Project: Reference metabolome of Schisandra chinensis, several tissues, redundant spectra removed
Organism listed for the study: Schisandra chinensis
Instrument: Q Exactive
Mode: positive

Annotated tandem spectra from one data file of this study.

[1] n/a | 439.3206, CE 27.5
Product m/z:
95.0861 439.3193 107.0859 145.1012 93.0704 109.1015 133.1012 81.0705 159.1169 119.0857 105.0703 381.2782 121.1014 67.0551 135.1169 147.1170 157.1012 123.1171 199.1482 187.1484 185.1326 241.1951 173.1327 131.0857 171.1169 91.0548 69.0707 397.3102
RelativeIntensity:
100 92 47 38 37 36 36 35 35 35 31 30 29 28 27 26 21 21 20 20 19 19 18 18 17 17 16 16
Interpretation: The ion is C29H43O3+. (p = 1.00).
Peak formulas, by exact mass: 67.0551: C5H7+; 69.0707: C5H9+; 81.0705: C6H9+; 91.0548: C7H7+; 93.0704: C7H9+; 95.0861: C7H11+; 105.0703: C8H9+; 107.0859: C8H11+; 109.1015: C8H13+; 119.0857: C9H11+; 121.1014: C9H13+; 123.1171: C9H15+; 131.0857: C10H11+; 133.1012: C10H13+; 135.1169: C10H15+; 145.1012: C11H13+; 147.1170: C11H15+; 157.1012: C12H13+; 159.1169: C12H15+; 171.1169: C13H15+; 173.1327: C13H17+; 185.1326: C14H17+; 187.1484: C14H19+; 199.1482: C15H19+; 241.1951: C18H25+; 397.3102: C27H41O2+; 439.3193: C29H43O3+ (precursor)

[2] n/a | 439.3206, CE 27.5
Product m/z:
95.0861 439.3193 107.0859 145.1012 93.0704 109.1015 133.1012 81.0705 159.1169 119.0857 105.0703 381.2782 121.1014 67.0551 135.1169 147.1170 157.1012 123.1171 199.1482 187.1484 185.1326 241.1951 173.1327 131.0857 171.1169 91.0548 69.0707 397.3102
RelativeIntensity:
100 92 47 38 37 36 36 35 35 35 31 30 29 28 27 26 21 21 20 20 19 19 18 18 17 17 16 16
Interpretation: The ion is C29H43O3+. (p = 1.00).
Peak formulas, by exact mass: 67.0551: C5H7+; 69.0707: C5H9+; 81.0705: C6H9+; 91.0548: C7H7+; 93.0704: C7H9+; 95.0861: C7H11+; 105.0703: C8H9+; 107.0859: C8H11+; 109.1015: C8H13+; 119.0857: C9H11+; 121.1014: C9H13+; 123.1171: C9H15+; 131.0857: C10H11+; 133.1012: C10H13+; 135.1169: C10H15+; 145.1012: C11H13+; 147.1170: C11H15+; 157.1012: C12H13+; 159.1169: C12H15+; 171.1169: C13H15+; 173.1327: C13H17+; 185.1326: C14H17+; 187.1484: C14H19+; 199.1482: C15H19+; 241.1951: C18H25+; 397.3102: C27H41O2+; 439.3193: C29H43O3+ (precursor)

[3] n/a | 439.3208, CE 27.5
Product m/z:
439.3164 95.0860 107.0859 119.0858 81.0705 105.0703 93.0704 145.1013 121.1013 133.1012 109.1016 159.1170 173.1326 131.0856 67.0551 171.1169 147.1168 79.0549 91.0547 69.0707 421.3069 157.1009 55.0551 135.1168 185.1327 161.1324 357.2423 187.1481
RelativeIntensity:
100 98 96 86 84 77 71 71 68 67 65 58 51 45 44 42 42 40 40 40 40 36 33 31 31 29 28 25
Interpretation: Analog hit: enoxolone | CC1(C(=O)O)CCC2(C)CCC3(C)C(=CC(=O)C4C5(C)CCC(O)C(C)(C)C5CCC43C)C2C1 | [M+H-H2O]+ | delta -14.0157 | -CH2. (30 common, 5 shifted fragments) That gives C29H43O3+. The formula is firmer than the structure.
Peak formulas, by exact mass: 55.0551: C4H7+; 67.0551: C5H7+; 69.0707: C5H9+; 79.0549: C6H7+; 81.0705: C6H9+; 91.0547: C7H7+; 93.0704: C7H9+; 95.0860: C7H11+; 105.0703: C8H9+; 107.0859: C8H11+; 109.1016: C8H13+; 119.0858: C9H11+; 121.1013: C9H13+; 131.0856: C10H11+; 133.1012: C10H13+; 135.1168: C10H15+; 145.1013: C11H13+; 147.1168: C11H15+; 157.1009: C12H13+; 159.1170: C12H15+; 161.1324: C12H17+; 171.1169: C13H15+; 173.1326: C13H17+; 185.1327: C14H17+; 187.1481: C14H19+; 439.3164: C29H43O3+ (precursor)

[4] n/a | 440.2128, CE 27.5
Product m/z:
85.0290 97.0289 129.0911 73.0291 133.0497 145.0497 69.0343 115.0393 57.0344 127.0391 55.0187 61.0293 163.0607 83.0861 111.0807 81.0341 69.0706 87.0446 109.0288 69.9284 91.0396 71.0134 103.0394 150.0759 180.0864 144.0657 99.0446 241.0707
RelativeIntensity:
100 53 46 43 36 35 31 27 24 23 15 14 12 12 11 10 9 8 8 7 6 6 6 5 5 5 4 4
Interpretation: Level 3: related to the [M+NH4]+ ion of 3-Hexenylvicianoside, CCC=CCCOC1OC(COC2OCC(O)C(O)C2O)C(O)C(O)C1O, with +CO (+27.9949 Da). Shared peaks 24, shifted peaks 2. Formula C18H30O11, [M+NH4]+. The link is tentative.
Peak formulas, by exact mass: 55.0187: C3H3O+; 57.0344: C3H5O+; 61.0293: C2H5O2+; 69.0343: C4H5O+; 71.0134: C3H3O2+; 73.0291: C3H5O2+; 81.0341: C5H5O+; 83.0861: C6H11+; 85.0290: C4H5O2+; 87.0446: C4H7O2+; 91.0396: C3H7O3+; 97.0289: C5H5O2+; 99.0446: C5H7O2+; 109.0288: C6H5O2+; 111.0807: C7H11O+; 115.0393: C5H7O3+; 127.0391: C6H7O3+; 129.0911: C7H13O2+; 133.0497: C5H9O4+; 145.0497: C6H9O4+; 150.0759: C5H12NO4+; 163.0607: C6H11O5+; 241.0707: C11H13O6+

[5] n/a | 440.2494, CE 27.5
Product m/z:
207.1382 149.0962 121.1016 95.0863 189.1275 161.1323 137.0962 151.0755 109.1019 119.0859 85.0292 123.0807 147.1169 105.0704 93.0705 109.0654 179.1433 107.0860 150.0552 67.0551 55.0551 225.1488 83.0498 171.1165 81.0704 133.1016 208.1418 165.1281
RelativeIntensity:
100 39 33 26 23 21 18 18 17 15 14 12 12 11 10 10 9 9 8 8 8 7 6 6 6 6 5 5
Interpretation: Ion C19H38NO10+, likely [M+NH4]+ of C19H34O10; structure open. (p = 0.95).
Peak formulas, by exact mass: 55.0551: C4H7+; 67.0551: C5H7+; 81.0704: C6H9+; 83.0498: C5H7O+; 85.0292: C4H5O2+; 93.0705: C7H9+; 95.0863: C7H11+; 105.0704: C8H9+; 107.0860: C8H11+; 109.0654: C7H9O+; 109.1019: C8H13+; 119.0859: C9H11+; 121.1016: C9H13+; 123.0807: C8H11O+; 133.1016: C10H13+; 137.0962: C9H13O+; 147.1169: C11H15+; 149.0962: C10H13O+; 150.0552: C8H8NO2+; 151.0755: C9H11O2+; 161.1323: C12H17+; 165.1281: C11H17O+; 171.1165: C13H15+; 179.1433: C12H19O+; 189.1275: C13H17O+; 207.1382: C13H19O2+; 225.1488: C13H21O3+

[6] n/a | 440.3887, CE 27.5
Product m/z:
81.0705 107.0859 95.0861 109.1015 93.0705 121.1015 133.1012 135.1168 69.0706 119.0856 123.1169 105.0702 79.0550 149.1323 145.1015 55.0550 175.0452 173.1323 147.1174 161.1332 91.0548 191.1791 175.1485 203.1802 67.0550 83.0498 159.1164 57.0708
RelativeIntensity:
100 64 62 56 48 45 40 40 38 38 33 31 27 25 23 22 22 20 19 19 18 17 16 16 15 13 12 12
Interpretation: Ion C30H50NO+; neutral C30H49NO, RDBE 7; structure open.
Peak formulas, by exact mass: 55.0550: C4H7+; 57.0708: C4H9+; 67.0550: C5H7+; 69.0706: C5H9+; 79.0550: C6H7+; 81.0705: C6H9+; 83.0498: C5H7O+; 91.0548: C7H7+; 93.0705: C7H9+; 95.0861: C7H11+; 105.0702: C8H9+; 107.0859: C8H11+; 109.1015: C8H13+; 119.0856: C9H11+; 121.1015: C9H13+; 123.1169: C9H15+; 133.1012: C10H13+; 135.1168: C10H15+; 145.1015: C11H13+; 147.1174: C11H15+; 149.1323: C11H17+; 159.1164: C12H15+; 161.1332: C12H17+; 173.1323: C13H17+; 175.1485: C13H19+; 191.1791: C14H23+; 203.1802: C15H23+

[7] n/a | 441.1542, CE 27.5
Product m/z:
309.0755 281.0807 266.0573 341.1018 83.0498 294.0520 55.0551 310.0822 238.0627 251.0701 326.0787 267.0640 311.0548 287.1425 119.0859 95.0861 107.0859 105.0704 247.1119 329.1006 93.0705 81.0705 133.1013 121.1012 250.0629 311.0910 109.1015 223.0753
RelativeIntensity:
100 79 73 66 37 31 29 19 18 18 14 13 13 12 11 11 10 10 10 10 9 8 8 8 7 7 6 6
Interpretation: The ion is C24H25O8+. (p = 0.95).
Peak formulas, by exact mass: 55.0551: C4H7+; 81.0705: C6H9+; 83.0498: C5H7O+; 93.0705: C7H9+; 95.0861: C7H11+; 105.0704: C8H9+; 107.0859: C8H11+; 109.1015: C8H13+; 119.0859: C9H11+; 121.1012: C9H13+; 133.1013: C10H13+; 223.0753: C15H11O2+; 238.0627: C15H10O3+•; 247.1119: C18H15O+; 251.0701: C16H11O3+; 266.0573: C16H10O4+•; 281.0807: C17H13O4+; 294.0520: C17H10O5+•; 309.0755: C18H13O5+; 311.0548: C17H11O6+; 311.0910: C18H15O5+; 326.0787: C18H14O6+•; 341.1018: C19H17O6+

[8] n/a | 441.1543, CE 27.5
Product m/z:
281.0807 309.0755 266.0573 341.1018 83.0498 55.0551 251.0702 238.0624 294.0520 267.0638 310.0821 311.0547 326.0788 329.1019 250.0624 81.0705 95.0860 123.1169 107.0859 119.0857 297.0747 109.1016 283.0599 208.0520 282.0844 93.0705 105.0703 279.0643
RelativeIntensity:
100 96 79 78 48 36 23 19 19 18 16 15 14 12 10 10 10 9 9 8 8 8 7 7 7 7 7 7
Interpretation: The ion is C24H25O8+. (p = 0.95).
Peak formulas, by exact mass: 55.0551: C4H7+; 81.0705: C6H9+; 83.0498: C5H7O+; 93.0705: C7H9+; 95.0860: C7H11+; 105.0703: C8H9+; 107.0859: C8H11+; 109.1016: C8H13+; 119.0857: C9H11+; 123.1169: C9H15+; 238.0624: C15H10O3+•; 250.0624: C16H10O3+•; 251.0702: C16H11O3+; 266.0573: C16H10O4+•; 281.0807: C17H13O4+; 283.0599: C16H11O5+; 294.0520: C17H10O5+•; 309.0755: C18H13O5+; 311.0547: C17H11O6+; 326.0788: C18H14O6+•; 329.1019: C18H17O6+; 341.1018: C19H17O6+

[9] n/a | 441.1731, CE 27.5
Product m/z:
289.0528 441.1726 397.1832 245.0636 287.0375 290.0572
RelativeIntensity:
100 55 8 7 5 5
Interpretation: Ion C19H30NaO10+, likely [M+Na]+ of C19H30O10; structure open. (p = 0.99).
Peak formulas, by exact mass: 245.0636: C8H14NaO7+; 287.0375: C9H12NaO9+; 289.0528: C9H14NaO9+; 397.1832: C18H30NaO8+; 441.1726: C19H30NaO10+ (precursor)
Structure candidates for C19H30O10 [M+Na]+, most likely first: CC(C)C1=CC(OC2OC(COC(=O)CC(=O)O)C(O)C(O)C2O)C(C)(O)CC1, p=0.13; C=CC(C)(CCC=C(C)CO)OC1OC(COC(=O)CC(=O)O)C(O)C(O)C1O (in silico), p=0.03; something else, p=0.84

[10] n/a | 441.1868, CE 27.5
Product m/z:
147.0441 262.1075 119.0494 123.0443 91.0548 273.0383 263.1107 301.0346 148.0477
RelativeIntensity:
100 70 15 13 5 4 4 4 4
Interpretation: Ion C20H29N2O9+, likely [M+NH4]+ of C20H25NO9; structure open. (p = 0.96).
Peak formulas, by exact mass: 91.0548: C7H7+; 119.0494: C8H7O+; 123.0443: C7H7O2+; 147.0441: C9H7O2+; 262.1075: C14H16NO4+
Structure candidates for C20H25NO9 [M+NH4]+, most likely first: O=C(O)C1CCCN1C(=O)C=Cc1ccc(OC2OC(CO)C(O)C(O)C2O)cc1 (in silico), p=0.12; something else, p=0.88

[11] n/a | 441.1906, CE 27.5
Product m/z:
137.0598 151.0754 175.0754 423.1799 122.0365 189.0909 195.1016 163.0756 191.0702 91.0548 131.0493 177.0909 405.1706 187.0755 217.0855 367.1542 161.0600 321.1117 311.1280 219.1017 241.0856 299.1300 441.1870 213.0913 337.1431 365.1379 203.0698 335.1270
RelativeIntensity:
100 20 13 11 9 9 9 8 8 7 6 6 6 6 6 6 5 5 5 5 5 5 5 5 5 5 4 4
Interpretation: The ion is C25H29O7+. (p = 0.93).
Peak formulas, by exact mass: 91.0548: C7H7+; 131.0493: C9H7O+; 137.0598: C8H9O2+; 151.0754: C9H11O2+; 161.0600: C10H9O2+; 163.0756: C10H11O2+; 175.0754: C11H11O2+; 177.0909: C11H13O2+; 187.0755: C12H11O2+; 189.0909: C12H13O2+; 191.0702: C11H11O3+; 195.1016: C11H15O3+; 203.0698: C12H11O3+; 213.0913: C14H13O2+; 217.0855: C13H13O3+; 219.1017: C13H15O3+; 241.0856: C15H13O3+; 311.1280: C19H19O4+; 321.1117: C20H17O4+; 337.1431: C21H21O4+; 365.1379: C22H21O5+; 367.1542: C22H23O5+; 405.1706: C25H25O5+; 423.1799: C25H27O6+; 441.1870: C25H29O7+ (precursor)

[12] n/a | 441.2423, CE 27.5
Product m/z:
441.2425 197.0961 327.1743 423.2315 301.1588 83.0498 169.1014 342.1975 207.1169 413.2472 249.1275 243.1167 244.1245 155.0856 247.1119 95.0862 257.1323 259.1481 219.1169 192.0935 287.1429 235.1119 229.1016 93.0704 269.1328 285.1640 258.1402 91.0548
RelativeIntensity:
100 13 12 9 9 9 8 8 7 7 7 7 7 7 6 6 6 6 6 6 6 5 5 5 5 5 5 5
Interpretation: Tentative composition C30H33O3+. (p = 0.58).
Peak formulas, by exact mass: 83.0498: C5H7O+; 91.0548: C7H7+; 93.0704: C7H9+; 95.0862: C7H11+; 155.0856: C12H11+; 169.1014: C13H13+; 192.0935: C15H12+•; 197.0961: C14H13O+; 207.1169: C16H15+; 219.1169: C17H15+; 229.1016: C18H13+; 235.1119: C17H15O+; 243.1167: C19H15+; 244.1245: C19H16+•; 247.1119: C18H15O+; 249.1275: C18H17O+; 257.1323: C20H17+; 258.1402: C20H18+•; 259.1481: C20H19+; 269.1328: C21H17+; 285.1640: C22H21+; 287.1429: C21H19O+; 301.1588: C22H21O+; 327.1743: C24H23O+; 342.1975: C25H26O+•; 413.2472: C29H33O2+; 423.2315: C30H31O2+; 441.2425: C30H33O3+ (precursor)

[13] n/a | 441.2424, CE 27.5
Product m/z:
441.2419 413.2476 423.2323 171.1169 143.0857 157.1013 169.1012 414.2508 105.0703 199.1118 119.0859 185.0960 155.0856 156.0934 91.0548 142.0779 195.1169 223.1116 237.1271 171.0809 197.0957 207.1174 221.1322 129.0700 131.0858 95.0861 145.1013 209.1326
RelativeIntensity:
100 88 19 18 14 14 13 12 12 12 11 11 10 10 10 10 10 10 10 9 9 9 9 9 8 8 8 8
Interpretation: Formula only (level 4): ion C30H33O3+; adduct uncertain.
Peak formulas, by exact mass: 91.0548: C7H7+; 95.0861: C7H11+; 105.0703: C8H9+; 119.0859: C9H11+; 129.0700: C10H9+; 131.0858: C10H11+; 142.0779: C11H10+•; 143.0857: C11H11+; 145.1013: C11H13+; 155.0856: C12H11+; 156.0934: C12H12+•; 157.1013: C12H13+; 169.1012: C13H13+; 171.0809: C12H11O+; 171.1169: C13H15+; 185.0960: C13H13O+; 195.1169: C15H15+; 197.0957: C14H13O+; 199.1118: C14H15O+; 207.1174: C16H15+; 209.1326: C16H17+; 221.1322: C17H17+; 223.1116: C16H15O+; 237.1271: C17H17O+; 413.2476: C29H33O2+; 423.2323: C30H31O2+; 441.2419: C30H33O3+ (precursor)

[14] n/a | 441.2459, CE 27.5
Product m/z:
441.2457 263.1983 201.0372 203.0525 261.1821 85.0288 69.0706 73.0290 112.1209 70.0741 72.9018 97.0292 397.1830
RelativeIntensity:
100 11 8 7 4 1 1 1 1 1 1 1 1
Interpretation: Ion C21H38NaO8+, likely [M+Na]+ of C21H38O8; structure open. (p = 0.98).
Peak formulas, by exact mass: 69.0706: C5H9+; 73.0290: C3H5O2+; 85.0288: C4H5O2+; 97.0292: C5H5O2+; 201.0372: C6H10NaO6+; 203.0525: C6H12NaO6+; 261.1821: C15H26NaO2+; 263.1983: C15H28NaO2+; 397.1830: C18H30NaO8+; 441.2457: C21H38NaO8+ (precursor)

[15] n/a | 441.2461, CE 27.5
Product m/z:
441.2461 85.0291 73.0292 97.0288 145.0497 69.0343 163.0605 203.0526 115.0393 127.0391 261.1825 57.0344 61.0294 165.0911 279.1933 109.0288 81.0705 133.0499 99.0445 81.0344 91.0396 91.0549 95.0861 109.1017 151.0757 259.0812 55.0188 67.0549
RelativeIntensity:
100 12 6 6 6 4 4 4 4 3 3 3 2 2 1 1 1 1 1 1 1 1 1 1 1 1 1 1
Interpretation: Ion C21H38NaO8+, likely [M+Na]+ of C21H38O8; structure open. (p = 0.98).
Peak formulas, by exact mass: 55.0188: C3H3O+; 57.0344: C3H5O+; 61.0294: C2H5O2+; 67.0549: C5H7+; 69.0343: C4H5O+; 73.0292: C3H5O2+; 81.0344: C5H5O+; 81.0705: C6H9+; 85.0291: C4H5O2+; 91.0396: C3H7O3+; 91.0549: C7H7+; 95.0861: C7H11+; 97.0288: C5H5O2+; 99.0445: C5H7O2+; 109.0288: C6H5O2+; 109.1017: C8H13+; 115.0393: C5H7O3+; 127.0391: C6H7O3+; 133.0499: C5H9O4+; 145.0497: C6H9O4+; 151.0757: C9H11O2+; 163.0605: C6H11O5+; 165.0911: C10H13O2+; 203.0526: C6H12NaO6+; 259.0812: C11H15O7+; 261.1825: C15H26NaO2+; 279.1933: C15H28NaO3+; 441.2461: C21H38NaO8+ (precursor)

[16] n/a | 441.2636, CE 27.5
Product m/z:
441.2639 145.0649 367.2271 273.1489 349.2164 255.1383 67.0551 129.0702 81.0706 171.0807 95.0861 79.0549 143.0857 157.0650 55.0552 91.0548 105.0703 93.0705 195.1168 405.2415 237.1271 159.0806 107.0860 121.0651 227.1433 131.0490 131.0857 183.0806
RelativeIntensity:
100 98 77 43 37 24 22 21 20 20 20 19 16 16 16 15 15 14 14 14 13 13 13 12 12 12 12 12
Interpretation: The ion is C27H37O5+. (p = 0.93).
Peak formulas, by exact mass: 55.0552: C4H7+; 67.0551: C5H7+; 79.0549: C6H7+; 81.0706: C6H9+; 91.0548: C7H7+; 93.0705: C7H9+; 95.0861: C7H11+; 105.0703: C8H9+; 107.0860: C8H11+; 121.0651: C8H9O+; 129.0702: C10H9+; 131.0490: C9H7O+; 131.0857: C10H11+; 143.0857: C11H11+; 145.0649: C10H9O+; 157.0650: C11H9O+; 159.0806: C11H11O+; 171.0807: C12H11O+; 183.0806: C13H11O+; 195.1168: C15H15+; 227.1433: C16H19O+; 237.1271: C17H17O+; 255.1383: C17H19O2+; 273.1489: C17H21O3+; 349.2164: C24H29O2+; 367.2271: C24H31O3+; 441.2639: C27H37O5+ (precursor)

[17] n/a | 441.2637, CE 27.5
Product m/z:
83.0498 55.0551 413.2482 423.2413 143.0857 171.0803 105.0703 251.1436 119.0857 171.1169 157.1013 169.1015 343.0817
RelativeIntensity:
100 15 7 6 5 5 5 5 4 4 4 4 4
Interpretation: The ion is C27H37O5+. (p = 0.96).
Peak formulas, by exact mass: 55.0551: C4H7+; 83.0498: C5H7O+; 105.0703: C8H9+; 119.0857: C9H11+; 143.0857: C11H11+; 157.1013: C12H13+; 169.1015: C13H13+; 171.0803: C12H11O+; 171.1169: C13H15+; 251.1436: C18H19O+

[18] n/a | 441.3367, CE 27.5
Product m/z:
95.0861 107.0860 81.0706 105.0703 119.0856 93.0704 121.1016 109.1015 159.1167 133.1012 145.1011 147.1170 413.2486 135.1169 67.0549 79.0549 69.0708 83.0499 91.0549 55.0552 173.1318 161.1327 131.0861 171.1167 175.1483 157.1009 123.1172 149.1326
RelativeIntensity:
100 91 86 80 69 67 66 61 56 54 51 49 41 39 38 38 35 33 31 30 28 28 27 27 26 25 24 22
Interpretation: The ion is C29H45O3+. (p = 1.00).
Peak formulas, by exact mass: 55.0552: C4H7+; 67.0549: C5H7+; 69.0708: C5H9+; 79.0549: C6H7+; 81.0706: C6H9+; 83.0499: C5H7O+; 91.0549: C7H7+; 93.0704: C7H9+; 95.0861: C7H11+; 105.0703: C8H9+; 107.0860: C8H11+; 109.1015: C8H13+; 119.0856: C9H11+; 121.1016: C9H13+; 123.1172: C9H15+; 131.0861: C10H11+; 133.1012: C10H13+; 135.1169: C10H15+; 145.1011: C11H13+; 147.1170: C11H15+; 149.1326: C11H17+; 157.1009: C12H13+; 159.1167: C12H15+; 161.1327: C12H17+; 171.1167: C13H15+; 175.1483: C13H19+

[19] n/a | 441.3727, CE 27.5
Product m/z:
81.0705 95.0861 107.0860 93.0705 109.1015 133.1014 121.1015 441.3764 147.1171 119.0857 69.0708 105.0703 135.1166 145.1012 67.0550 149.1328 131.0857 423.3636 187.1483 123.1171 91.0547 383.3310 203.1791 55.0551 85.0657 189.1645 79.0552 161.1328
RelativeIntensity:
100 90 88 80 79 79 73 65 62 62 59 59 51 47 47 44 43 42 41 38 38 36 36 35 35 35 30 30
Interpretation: C30H52O4, seen as [M+H-2H2O]+. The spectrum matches Protopanaxatriol, CC(C)=CCCC(C)(O)C1CCC2(C)C1C(O)CC1C3(C)CCC(O)C(C)(C)C3C(O)CC12C (MSI level 2). Compound class: Lipids and lipid-like molecules > Prenol lipids.
Peak formulas, by exact mass: 55.0551: C4H7+ from *C=C(C)C; 67.0550: C5H7+; 69.0708: C5H9+ from *CC=C(C)C; 79.0552: C6H7+; 81.0705: C6H9+; 91.0547: C7H7+; 93.0705: C7H9+; 95.0861: C7H11+; 105.0703: C8H9+; 107.0860: C8H11+; 109.1015: C8H13+; 119.0857: C9H11+; 121.1015: C9H13+; 123.1171: C9H15+; 131.0857: C10H11+; 133.1014: C10H13+; 135.1166: C10H15+; 145.1012: C11H13+; 147.1171: C11H15+; 149.1328: C11H17+; 161.1328: C12H17+; 187.1483: C14H19+; 189.1645: C14H21+; 441.3764: C30H49O2+ (precursor)

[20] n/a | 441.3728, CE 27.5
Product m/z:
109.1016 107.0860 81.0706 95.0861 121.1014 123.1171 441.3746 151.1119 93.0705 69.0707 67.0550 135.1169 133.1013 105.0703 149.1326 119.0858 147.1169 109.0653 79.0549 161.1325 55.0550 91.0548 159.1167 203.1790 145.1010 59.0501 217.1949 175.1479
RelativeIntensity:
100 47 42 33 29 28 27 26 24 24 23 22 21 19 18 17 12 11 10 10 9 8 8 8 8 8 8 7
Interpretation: The ion is C30H49O2+. Likely class: Prenol lipids. (p = 1.00).
Peak formulas, by exact mass: 55.0550: C4H7+; 59.0501: C3H7O+; 67.0550: C5H7+; 69.0707: C5H9+; 79.0549: C6H7+; 81.0706: C6H9+; 91.0548: C7H7+; 93.0705: C7H9+; 95.0861: C7H11+; 105.0703: C8H9+; 107.0860: C8H11+; 109.0653: C7H9O+; 109.1016: C8H13+; 119.0858: C9H11+; 121.1014: C9H13+; 123.1171: C9H15+; 133.1013: C10H13+; 135.1169: C10H15+; 145.1010: C11H13+; 147.1169: C11H15+; 149.1326: C11H17+; 151.1119: C10H15O+; 159.1167: C12H15+; 161.1325: C12H17+; 175.1479: C13H19+; 203.1790: C15H23+; 217.1949: C16H25+; 441.3746: C30H49O2+ (precursor)
Structure candidates for C30H48O2 [M+H]+, most likely first: allobetulone, CC1(C)CCC23CCC4(C)C(CCC5C6(C)CCC(=O)C(C)(C)C6CCC54C)C2C1OC3, p=0.08; Betulinaldehyde, C=C(C)C1CCC2(C=O)CCC3(C)C(CCC4C5(C)CCC(O)C(C)(C)C5CCC43C)C12, p=0.04; CC1(C)CCC23CCC4(C)C(CCC5C6(C)C(=O)CCC(C)(C)C6CCC54C)C2C1OC3, p=0.04; C=C(C=O)C1CCC2(C)CCC3(C)C(CCC4C5(C)CCC(O)C(C)(C)C5CCC43C)C12, p=0.03; something else, p=0.81

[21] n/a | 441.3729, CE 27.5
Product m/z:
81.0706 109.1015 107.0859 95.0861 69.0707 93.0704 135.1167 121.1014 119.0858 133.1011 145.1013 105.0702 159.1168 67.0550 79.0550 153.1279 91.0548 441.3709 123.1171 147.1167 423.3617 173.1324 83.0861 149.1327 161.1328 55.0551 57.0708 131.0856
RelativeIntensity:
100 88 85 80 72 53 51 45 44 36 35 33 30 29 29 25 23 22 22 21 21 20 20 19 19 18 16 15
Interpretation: The ion is C30H49O2+. Likely class: Prenol lipids. (p = 1.00).
Peak formulas, by exact mass: 55.0551: C4H7+; 57.0708: C4H9+; 67.0550: C5H7+; 69.0707: C5H9+; 79.0550: C6H7+; 81.0706: C6H9+; 83.0861: C6H11+; 91.0548: C7H7+; 93.0704: C7H9+; 95.0861: C7H11+; 105.0702: C8H9+; 107.0859: C8H11+; 109.1015: C8H13+; 119.0858: C9H11+; 121.1014: C9H13+; 123.1171: C9H15+; 131.0856: C10H11+; 133.1011: C10H13+; 135.1167: C10H15+; 145.1013: C11H13+; 147.1167: C11H15+; 149.1327: C11H17+; 153.1279: C10H17O+; 159.1168: C12H15+; 161.1328: C12H17+; 173.1324: C13H17+; 423.3617: C30H47O+; 441.3709: C30H49O2+ (precursor)
Structure candidates for C30H48O2 [M+H]+, most likely first: allobetulone, CC1(C)CCC23CCC4(C)C(CCC5C6(C)CCC(=O)C(C)(C)C6CCC54C)C2C1OC3, p=0.08; Betulinaldehyde, C=C(C)C1CCC2(C=O)CCC3(C)C(CCC4C5(C)CCC(O)C(C)(C)C5CCC43C)C12, p=0.04; CC1(C)CCC23CCC4(C)C(CCC5C6(C)C(=O)CCC(C)(C)C6CCC54C)C2C1OC3, p=0.04; C=C(C=O)C1CCC2(C)CCC3(C)C(CCC4C5(C)CCC(O)C(C)(C)C5CCC43C)C12, p=0.03; something else, p=0.81

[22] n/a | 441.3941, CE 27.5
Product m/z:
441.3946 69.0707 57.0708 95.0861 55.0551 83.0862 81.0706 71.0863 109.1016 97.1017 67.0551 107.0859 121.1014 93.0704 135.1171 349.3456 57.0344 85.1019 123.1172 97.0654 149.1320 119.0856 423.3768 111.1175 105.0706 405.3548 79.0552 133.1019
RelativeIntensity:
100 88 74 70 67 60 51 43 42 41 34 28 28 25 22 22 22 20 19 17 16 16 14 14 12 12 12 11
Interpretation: Ion C27H53O4+, likely [M+H]+ of C27H52O4; structure open. Likely class: Fatty Acyls. (p = 0.97).
Peak formulas, by exact mass: 55.0551: C4H7+; 57.0344: C3H5O+; 57.0708: C4H9+; 67.0551: C5H7+; 69.0707: C5H9+; 71.0863: C5H11+; 79.0552: C6H7+; 81.0706: C6H9+; 83.0862: C6H11+; 85.1019: C6H13+; 93.0704: C7H9+; 95.0861: C7H11+; 97.0654: C6H9O+; 97.1017: C7H13+; 105.0706: C8H9+; 107.0859: C8H11+; 109.1016: C8H13+; 111.1175: C8H15+; 119.0856: C9H11+; 121.1014: C9H13+; 123.1172: C9H15+; 133.1019: C10H13+; 135.1171: C10H15+; 149.1320: C11H17+; 441.3946: C27H53O4+ (precursor)
